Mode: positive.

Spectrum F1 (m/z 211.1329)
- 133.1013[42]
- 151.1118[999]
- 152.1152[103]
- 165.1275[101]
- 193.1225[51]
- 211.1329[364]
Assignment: Composition C12H19O3+; not identified further. Confidence 1.00. Retention time: 5.9 min.
Peak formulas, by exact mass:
- 133.1013 = C10H13+ (C2H6O3 lost)
- 151.1118 = C10H15O+ (C2H4O2 lost)
- 165.1275 = C11H17O+ (CH2O2 lost)
- 193.1225 = C12H17O2+ (H2O lost)
- 211.1329 = precursor

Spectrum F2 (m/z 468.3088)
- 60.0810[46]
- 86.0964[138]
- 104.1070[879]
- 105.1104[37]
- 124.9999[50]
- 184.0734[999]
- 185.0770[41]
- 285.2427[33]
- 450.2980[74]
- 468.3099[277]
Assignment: [M+H]+ of LPC 14:0, C22H46NO7P (rule-based lipid annotation). Retention time: 6.0 min.
Peak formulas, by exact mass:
- 60.0810 = C3H10N+
- 86.0964 = C5H12N+
- 104.1070 = C5H14NO+
- 124.9999 = C2H6O4P+
- 184.0734 = C5H15NO4P+
- 450.2980 = C22H45NO6P+ (H2O lost)
- 468.3099 = precursor

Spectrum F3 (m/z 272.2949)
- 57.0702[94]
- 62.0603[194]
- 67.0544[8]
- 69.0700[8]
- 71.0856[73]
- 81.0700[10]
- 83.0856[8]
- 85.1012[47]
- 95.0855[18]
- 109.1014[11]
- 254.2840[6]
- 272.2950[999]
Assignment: C17H38NO+; most likely C17H37NO as [M+H]+. No structure assigned. Confidence 0.97. Retention time: 6.0 min.
Peak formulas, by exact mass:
- 57.0702 = C4H9+
- 62.0603 = C2H8NO+
- 67.0544 = C5H7+
- 69.0700 = C5H9+
- 71.0856 = C5H11+
- 81.0700 = C6H9+
- 83.0856 = C6H11+
- 85.1012 = C6H13+
- 95.0855 = C7H11+
- 109.1014 = C8H13+
- 272.2950 = precursor

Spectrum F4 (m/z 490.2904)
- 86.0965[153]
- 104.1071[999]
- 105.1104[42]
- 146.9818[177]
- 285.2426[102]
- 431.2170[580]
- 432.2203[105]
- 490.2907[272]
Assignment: [M+Na]+ of LPC 14:0, C22H46NO7P; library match, given at the level the spectrum supports. Belongs to lysophosphatidylcholine. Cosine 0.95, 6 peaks. Retention time: 6.0 min.
Peak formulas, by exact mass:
- 86.0965 = C5H12N+
- 104.1071 = C5H14NO+
- 146.9818 = C2H5NaO4P+
- 285.2426 = C17H33O3+
- 431.2170 = C19H37NaO7P+ (C3H9N lost)
- 490.2907 = precursor

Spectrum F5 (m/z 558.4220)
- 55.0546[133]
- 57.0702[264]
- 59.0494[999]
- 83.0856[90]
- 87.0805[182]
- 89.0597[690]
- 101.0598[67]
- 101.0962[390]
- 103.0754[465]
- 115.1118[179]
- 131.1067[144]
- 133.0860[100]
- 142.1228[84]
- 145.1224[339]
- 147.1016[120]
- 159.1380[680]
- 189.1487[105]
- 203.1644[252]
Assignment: C27H60NO10+; most likely C27H56O10 as [M+NH4]+. No structure assigned. Class: Organooxygen compounds. Confidence 0.96. Retention time: 6.0 min.
Peak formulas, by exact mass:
- 55.0546 = C4H7+
- 57.0702 = C4H9+
- 59.0494 = C3H7O+
- 83.0856 = C6H11+
- 87.0805 = C5H11O+
- 89.0597 = C4H9O2+
- 101.0598 = C5H9O2+
- 101.0962 = C6H13O+
- 103.0754 = C5H11O2+
- 115.1118 = C7H15O+
- 131.1067 = C7H15O2+
- 133.0860 = C6H13O3+
- 145.1224 = C8H17O2+
- 147.1016 = C7H15O3+
- 159.1380 = C9H19O2+
- 189.1487 = C10H21O3+
- 203.1644 = C11H23O3+

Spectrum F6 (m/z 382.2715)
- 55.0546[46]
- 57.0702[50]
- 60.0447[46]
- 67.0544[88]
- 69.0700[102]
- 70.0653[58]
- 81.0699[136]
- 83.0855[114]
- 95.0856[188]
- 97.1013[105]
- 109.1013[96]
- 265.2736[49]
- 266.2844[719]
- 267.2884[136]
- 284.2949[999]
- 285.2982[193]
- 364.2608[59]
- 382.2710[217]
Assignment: Level 3: C18H40NO5P | [M+H]+ | SPBP 18:0;O2 or isomer. Only the carbons, unsaturation and extra oxygens of the chain are known. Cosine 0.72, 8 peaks. Retention time: 6.1 min.
Peak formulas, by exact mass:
- 60.0447 = C2H6NO+
- 81.0699 = C6H9+
- 95.0856 = C7H11+
- 284.2949 = C18H38NO+ (H3PO4 lost)
- 364.2608 = C18H39NO4P+ (H2O lost)
- 382.2710 = precursor

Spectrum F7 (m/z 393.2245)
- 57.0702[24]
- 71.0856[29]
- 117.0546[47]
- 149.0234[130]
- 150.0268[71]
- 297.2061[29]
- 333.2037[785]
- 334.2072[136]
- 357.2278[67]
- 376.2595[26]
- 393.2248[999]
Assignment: C20H34NaO6+; most likely C20H34O6 as [M+Na]+. No structure assigned. Confidence 0.95. Retention time: 6.1 min.
Peak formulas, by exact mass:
- 117.0546 = C5H9O3+
- 149.0234 = C8H5O3+
- 333.2037 = C18H30NaO4+ (C2H4O2 lost)
- 357.2278 = C19H33O6+ (CHNa lost)
- 393.2248 = precursor

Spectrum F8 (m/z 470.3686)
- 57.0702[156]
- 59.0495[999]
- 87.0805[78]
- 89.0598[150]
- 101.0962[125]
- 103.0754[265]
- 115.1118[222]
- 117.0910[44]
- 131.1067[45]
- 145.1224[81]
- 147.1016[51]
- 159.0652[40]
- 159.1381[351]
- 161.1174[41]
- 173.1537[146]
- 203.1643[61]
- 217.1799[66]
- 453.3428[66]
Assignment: C23H52NO8+; most likely C23H48O8 as [M+NH4]+. No structure assigned. Class: Organooxygen compounds. Confidence 0.97. Retention time: 6.1 min.
Chance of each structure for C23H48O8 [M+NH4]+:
- 0.08 CCCCOCCCOCCOCCOCCOCCOCCOCCOCCCC (in silico)
- 0.04 CCCCCOCCOCCOCCOCCOCCOCCOCCOCCCC
- 0.88 not listed
Peak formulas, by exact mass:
- 57.0702 = C4H9+
- 59.0495 = C3H7O+
- 87.0805 = C5H11O+
- 89.0598 = C4H9O2+
- 101.0962 = C6H13O+
- 103.0754 = C5H11O2+
- 115.1118 = C7H15O+
- 117.0910 = C6H13O2+
- 131.1067 = C7H15O2+
- 145.1224 = C8H17O2+
- 147.1016 = C7H15O3+
- 159.0652 = C7H11O4+
- 159.1381 = C9H19O2+
- 161.1174 = C8H17O3+
- 173.1537 = C10H21O2+
- 203.1643 = C11H23O3+
- 217.1799 = C12H25O3+
- 453.3428 = C23H49O8+ (NH3 lost)

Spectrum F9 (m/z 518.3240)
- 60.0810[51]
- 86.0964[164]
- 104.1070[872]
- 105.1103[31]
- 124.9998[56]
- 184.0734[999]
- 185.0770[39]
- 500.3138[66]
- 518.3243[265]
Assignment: Fragments are those of a lysophosphatidylcholine. Mass fits LPC 18:3, C26H48NO7P, as [M+H]+. Double-bond position and branching are not determined. Retention time: 6.1 min.
Peak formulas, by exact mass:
- 60.0810 = C3H10N+
- 86.0964 = C5H12N+
- 104.1070 = C5H14NO+
- 124.9998 = C2H6O4P+
- 184.0734 = C5H15NO4P+
- 500.3138 = C26H47NO6P+ (H2O lost)
- 518.3243 = precursor

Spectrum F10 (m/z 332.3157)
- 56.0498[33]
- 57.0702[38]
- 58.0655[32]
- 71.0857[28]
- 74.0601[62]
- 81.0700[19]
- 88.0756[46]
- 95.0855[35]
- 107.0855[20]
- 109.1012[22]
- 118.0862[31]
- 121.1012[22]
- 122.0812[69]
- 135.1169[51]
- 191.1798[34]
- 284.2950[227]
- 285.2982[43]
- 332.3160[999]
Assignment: Best ion formula, uncertain: C19H42NO3+. Confidence 0.89. Retention time: 6.1 min.
Peak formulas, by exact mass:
- 56.0498 = C3H6N+
- 57.0702 = C4H9+
- 58.0655 = C3H8N+
- 71.0857 = C5H11+
- 74.0601 = C3H8NO+
- 81.0700 = C6H9+
- 88.0756 = C4H10NO+
- 95.0855 = C7H11+
- 107.0855 = C8H11+
- 109.1012 = C8H13+
- 118.0862 = C5H12NO2+
- 121.1012 = C9H13+
- 122.0812 = C4H12NO3+
- 135.1169 = C10H15+
- 284.2950 = C18H38NO+ (CH4O2 lost)
- 332.3160 = precursor

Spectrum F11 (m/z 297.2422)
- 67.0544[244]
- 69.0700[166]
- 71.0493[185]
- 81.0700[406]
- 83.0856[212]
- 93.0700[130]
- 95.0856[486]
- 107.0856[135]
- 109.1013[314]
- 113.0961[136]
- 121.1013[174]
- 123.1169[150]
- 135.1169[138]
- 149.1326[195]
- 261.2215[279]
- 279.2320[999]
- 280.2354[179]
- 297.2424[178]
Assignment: Composition C18H33O3+; not identified further. Confidence 1.00. Retention time: 6.1 min.
Peak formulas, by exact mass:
- 67.0544 = C5H7+
- 69.0700 = C5H9+
- 71.0493 = C4H7O+
- 81.0700 = C6H9+
- 83.0856 = C6H11+
- 93.0700 = C7H9+
- 95.0856 = C7H11+
- 107.0856 = C8H11+
- 109.1013 = C8H13+
- 113.0961 = C7H13O+
- 121.1013 = C9H13+
- 123.1169 = C9H15+
- 135.1169 = C10H15+
- 149.1326 = C11H17+
- 261.2215 = C18H29O+ (2 H2O lost)
- 279.2320 = C18H31O2+ (H2O lost)
- 297.2424 = precursor

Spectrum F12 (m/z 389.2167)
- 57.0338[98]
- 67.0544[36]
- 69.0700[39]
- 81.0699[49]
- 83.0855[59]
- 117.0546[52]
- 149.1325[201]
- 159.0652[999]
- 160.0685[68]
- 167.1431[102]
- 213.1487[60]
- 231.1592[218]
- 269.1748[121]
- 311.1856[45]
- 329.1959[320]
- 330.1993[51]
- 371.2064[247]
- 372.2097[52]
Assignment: Composition C19H33O8+; not identified further. Confidence 1.00. Retention time: 6.2 min.
Peak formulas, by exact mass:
- 57.0338 = C3H5O+
- 81.0699 = C6H9+
- 83.0855 = C6H11+
- 117.0546 = C5H9O3+
- 149.1325 = C11H17+
- 159.0652 = C7H11O4+
- 167.1431 = C11H19O+
- 213.1487 = C12H21O3+
- 231.1592 = C12H23O4+
- 269.1748 = C15H25O4+
- 311.1856 = C17H27O5+ (C2H6O3 lost)
- 329.1959 = C17H29O6+ (C2H4O2 lost)
- 371.2064 = C19H31O7+ (H2O lost)

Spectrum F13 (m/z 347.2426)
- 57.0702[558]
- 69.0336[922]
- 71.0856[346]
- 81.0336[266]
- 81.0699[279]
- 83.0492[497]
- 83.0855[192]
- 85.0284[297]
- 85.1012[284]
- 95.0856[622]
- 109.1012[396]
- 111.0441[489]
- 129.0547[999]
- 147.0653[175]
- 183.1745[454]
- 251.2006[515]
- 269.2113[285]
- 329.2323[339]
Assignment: C18H35O6+; most likely C18H34O6 as [M+H]+. No structure assigned. Confidence 0.81. Retention time: 6.2 min.
Chance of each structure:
- 0.43 Sorbitan monolaurate, CCCCCCCCCCCC(=O)OCC(O)C1OCC(O)C1O as [M+H]+
- 0.09 CCCCCCCCCCCC(=O)OC(CO)C1OCC(O)C1O as [M+H]+
- 0.08 CCCCCCCCCCCC(=O)OC(CO)C(O)C(O)C(O)CO as [M+H-H2O]+
- 0.05 (3,4,5-trihydroxyoxan-2-yl)methyl dodecanoate, CCCCCCCCCCCC(=O)OCC1OCC(O)C(O)C1O as [M+H]+
- 0.05 [(2R,3R,4R,5S)-2,3,4,5,6-pentahydroxyhexyl] dodecanoate, CCCCCCCCCCCC(=O)OCC(O)C(O)C(O)C(O)CO as [M+H-H2O]+
- 0.30 not listed
Peak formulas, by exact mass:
- 57.0702 = C4H9+
- 69.0336 = C4H5O+
- 71.0856 = C5H11+
- 81.0336 = C5H5O+
- 81.0699 = C6H9+
- 83.0492 = C5H7O+
- 83.0855 = C6H11+
- 85.0284 = C4H5O2+
- 85.1012 = C6H13+
- 95.0856 = C7H11+
- 109.1012 = C8H13+
- 111.0441 = C6H7O2+
- 129.0547 = C6H9O3+
- 147.0653 = C6H11O4+
- 183.1745 = C12H23O+
- 251.2006 = C16H27O2+ (C2H8O4 lost)
- 269.2113 = C16H29O3+ (C2H6O3 lost)
- 329.2323 = C18H33O5+ (H2O lost)

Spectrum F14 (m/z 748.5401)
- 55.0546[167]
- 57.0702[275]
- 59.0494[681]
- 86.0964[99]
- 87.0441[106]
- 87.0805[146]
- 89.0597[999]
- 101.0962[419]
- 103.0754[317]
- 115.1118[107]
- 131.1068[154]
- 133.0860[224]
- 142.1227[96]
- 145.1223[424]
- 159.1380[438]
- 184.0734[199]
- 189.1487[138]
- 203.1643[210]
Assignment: C36H78NO14+; most likely C36H74O14 as [M+NH4]+. No structure assigned. Class: Organooxygen compounds. Confidence 0.93. Retention time: 6.2 min.
Peak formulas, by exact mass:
- 55.0546 = C4H7+
- 57.0702 = C4H9+
- 59.0494 = C3H7O+
- 87.0441 = C4H7O2+
- 87.0805 = C5H11O+
- 89.0597 = C4H9O2+
- 101.0962 = C6H13O+
- 103.0754 = C5H11O2+
- 115.1118 = C7H15O+
- 131.1068 = C7H15O2+
- 133.0860 = C6H13O3+
- 145.1223 = C8H17O2+
- 159.1380 = C9H19O2+
- 184.0734 = C9H12O4+•
- 189.1487 = C10H21O3+
- 203.1643 = C11H23O3+

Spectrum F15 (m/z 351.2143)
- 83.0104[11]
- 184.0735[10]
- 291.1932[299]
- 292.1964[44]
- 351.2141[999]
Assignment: C18H32NaO5+; most likely C18H32O5 as [M+Na]+. No structure assigned. Confidence 0.97. Retention time: 6.3 min.
Peak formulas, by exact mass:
- 291.1932 = C16H28NaO3+ (C2H4O2 lost)
- 351.2141 = precursor

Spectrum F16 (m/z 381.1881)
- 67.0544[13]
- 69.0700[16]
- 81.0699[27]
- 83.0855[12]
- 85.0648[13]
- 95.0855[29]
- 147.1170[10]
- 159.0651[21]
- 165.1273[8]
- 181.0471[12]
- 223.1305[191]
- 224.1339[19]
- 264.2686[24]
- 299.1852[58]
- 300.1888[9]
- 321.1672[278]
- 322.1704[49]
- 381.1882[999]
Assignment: C18H30NaO7+; most likely C18H30O7 as [M+Na]+. No structure assigned. Class: Glycerolipids. Confidence 0.98. Retention time: 6.3 min.
Peak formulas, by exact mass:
- 67.0544 = C5H7+
- 69.0700 = C5H9+
- 81.0699 = C6H9+
- 83.0855 = C6H11+
- 85.0648 = C5H9O+
- 95.0855 = C7H11+
- 159.0651 = C7H11O4+
- 181.0471 = C7H10NaO4+
- 223.1305 = C11H20NaO3+
- 299.1852 = C16H27O5+ (C2H3NaO2 lost)
- 321.1672 = C16H26NaO5+ (C2H4O2 lost)
- 381.1882 = precursor

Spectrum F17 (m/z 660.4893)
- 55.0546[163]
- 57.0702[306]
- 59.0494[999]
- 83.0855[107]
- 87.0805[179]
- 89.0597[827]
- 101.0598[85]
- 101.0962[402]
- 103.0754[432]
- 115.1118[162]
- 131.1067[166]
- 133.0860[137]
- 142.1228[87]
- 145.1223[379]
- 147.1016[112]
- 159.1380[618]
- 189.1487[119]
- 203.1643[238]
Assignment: C32H70NO12+; most likely C32H66O12 as [M+NH4]+. No structure assigned. Class: Organooxygen compounds. Confidence 0.98. Retention time: 6.3 min.
Peak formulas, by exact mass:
- 55.0546 = C4H7+
- 57.0702 = C4H9+
- 59.0494 = C3H7O+
- 83.0855 = C6H11+
- 87.0805 = C5H11O+
- 89.0597 = C4H9O2+
- 101.0598 = C5H9O2+
- 101.0962 = C6H13O+
- 103.0754 = C5H11O2+
- 115.1118 = C7H15O+
- 131.1067 = C7H15O2+
- 133.0860 = C6H13O3+
- 145.1223 = C8H17O2+
- 147.1016 = C7H15O3+
- 159.1380 = C9H19O2+
- 189.1487 = C10H21O3+
- 203.1643 = C11H23O3+

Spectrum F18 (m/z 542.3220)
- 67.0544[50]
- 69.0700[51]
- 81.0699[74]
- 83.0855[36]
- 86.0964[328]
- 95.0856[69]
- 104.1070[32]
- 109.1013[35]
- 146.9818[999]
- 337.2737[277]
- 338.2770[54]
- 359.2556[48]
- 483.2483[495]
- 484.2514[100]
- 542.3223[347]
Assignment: C26H50NNaO7P+; most likely C26H50NO7P as [M+Na]+. No structure assigned. Confidence 0.97. Retention time: 6.3 min.
Peak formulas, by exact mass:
- 67.0544 = C5H7+
- 69.0700 = C5H9+
- 81.0699 = C6H9+
- 86.0964 = C5H12N+
- 95.0856 = C7H11+
- 146.9818 = C2H5NaO4P+
- 337.2737 = C21H37O3+
- 359.2556 = C21H36NaO3+
- 483.2483 = C23H41NaO7P+ (C3H9N lost)
- 542.3223 = precursor

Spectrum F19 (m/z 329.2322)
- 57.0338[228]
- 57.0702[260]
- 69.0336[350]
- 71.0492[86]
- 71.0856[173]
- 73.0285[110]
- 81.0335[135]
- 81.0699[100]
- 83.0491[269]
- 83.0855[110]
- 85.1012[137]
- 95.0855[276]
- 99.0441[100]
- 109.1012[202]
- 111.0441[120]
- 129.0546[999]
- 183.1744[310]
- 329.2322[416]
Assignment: Composition C18H33O5+; not identified further. Confidence 0.92. Retention time: 6.3 min.
Peak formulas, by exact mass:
- 57.0338 = C3H5O+
- 57.0702 = C4H9+
- 69.0336 = C4H5O+
- 71.0492 = C4H7O+
- 71.0856 = C5H11+
- 73.0285 = C3H5O2+
- 81.0335 = C5H5O+
- 81.0699 = C6H9+
- 83.0491 = C5H7O+
- 83.0855 = C6H11+
- 85.1012 = C6H13+
- 95.0855 = C7H11+
- 99.0441 = C5H7O2+
- 109.1012 = C8H13+
- 111.0441 = C6H7O2+
- 129.0546 = C6H9O3+
- 183.1744 = C12H23O+
- 329.2322 = precursor

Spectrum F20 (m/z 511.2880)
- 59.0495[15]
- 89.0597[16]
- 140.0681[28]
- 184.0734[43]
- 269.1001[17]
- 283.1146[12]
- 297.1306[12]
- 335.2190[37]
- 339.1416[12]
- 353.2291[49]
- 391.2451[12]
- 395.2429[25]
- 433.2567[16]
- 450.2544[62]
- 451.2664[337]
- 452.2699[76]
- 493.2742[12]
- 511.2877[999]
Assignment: C25H44NaO9+; most likely C25H44O9 as [M+Na]+. No structure assigned. Confidence 0.99. Retention time: 6.3 min.
Peak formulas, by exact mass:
- 59.0495 = C3H7O+
- 89.0597 = C4H9O2+
- 184.0734 = C9H12O4+•
- 269.1001 = C11H18NaO6+
- 335.2190 = C18H32NaO4+
- 353.2291 = C18H34NaO5+
- 395.2429 = C22H35O6+
- 433.2567 = C23H38NaO6+ (C2H6O3 lost)
- 451.2664 = C23H40NaO7+ (C2H4O2 lost)
- 511.2877 = precursor

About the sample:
Sample origin: Baboon
MS platform: Q Exactive
Study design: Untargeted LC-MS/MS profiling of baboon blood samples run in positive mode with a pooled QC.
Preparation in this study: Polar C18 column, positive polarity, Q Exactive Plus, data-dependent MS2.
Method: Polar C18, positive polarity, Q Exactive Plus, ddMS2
Material: blood
Dataset: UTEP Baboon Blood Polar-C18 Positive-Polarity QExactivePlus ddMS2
